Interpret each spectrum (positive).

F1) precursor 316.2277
79.0546:64[C6H7+] 81.0330:146[C5H5O+] 81.0693:46[C6H9+] 91.0543:173[C7H7+] 95.0488:71[C6H7O+] 95.0860:58[C7H11+] 119.0484:147[C8H7O+] 136.0755:999[C8H10NO+] 137.0799:92 179.1431:400[C12H19O+] 180.1471:83 314.2117:84 316.2269:246[C20H30NO2+ precursor]
Annotation: Ion formula C20H30NO2+; adduct and structure open. RT = 804 s

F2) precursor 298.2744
67.0539:36[C5H7+] 69.0700:64[C5H9+] 79.0539:59[C6H7+] 81.0696:90[C6H9+] 83.0851:108[C6H11+] 93.0696:86[C7H9+] 95.0850:126[C7H11+] 97.0644:16[C6H9O+] 97.1008:48[C7H13+] 98.0593:18[C5H8NO+] 107.0849:45[C8H11+] 109.1013:42[C8H13+] 121.1008:57[C9H13+] 135.1160:49[C10H15+] 219.2111:23[C16H27+ (loss of C2H9NO2)] 237.2215:38[C16H29O+ (loss of C2H7NO)] 280.2648:85 281.2476:126[C18H33O2+ (loss of NH3)] 298.2740:999[C18H36NO2+ precursor]
Annotation: Ion formula C18H36NO2+; adduct and structure open. Class: Organonitrogen compounds. RT = 805 s

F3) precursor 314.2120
79.0536:75[C6H7+] 81.0332:495[C5H5O+] 81.0697:120[C6H9+] 83.0491:66[C5H7O+] 91.0544:369[C7H7+] 95.0489:242[C6H7O+] 95.0856:142[C7H11+] 97.1008:109[C7H13+] 107.0856:62[C8H11+] 119.0494:54[C8H7O+] 136.0754:258[C8H10NO+] 149.0243:75 179.1430:999[C12H19O+] 180.1471:138 314.2114:241[C20H28NO2+ precursor]
Annotation: Ion formula C20H28NO2+; adduct and structure open. RT = 806 s

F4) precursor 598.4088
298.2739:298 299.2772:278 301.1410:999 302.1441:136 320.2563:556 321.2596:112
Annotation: Unassigned. RT = 811 s

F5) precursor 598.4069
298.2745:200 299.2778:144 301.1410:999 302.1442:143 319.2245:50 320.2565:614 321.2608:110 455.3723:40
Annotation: No annotation. RT = 813 s

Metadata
Sample origin: Vibrio coralliilyticus
Instrument: impact II
Study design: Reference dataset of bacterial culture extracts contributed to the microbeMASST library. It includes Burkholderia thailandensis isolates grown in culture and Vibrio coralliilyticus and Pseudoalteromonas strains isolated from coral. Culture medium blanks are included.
Material: bacterial culture from coral isolate
Extract: dried (lyophilized) material
Accession: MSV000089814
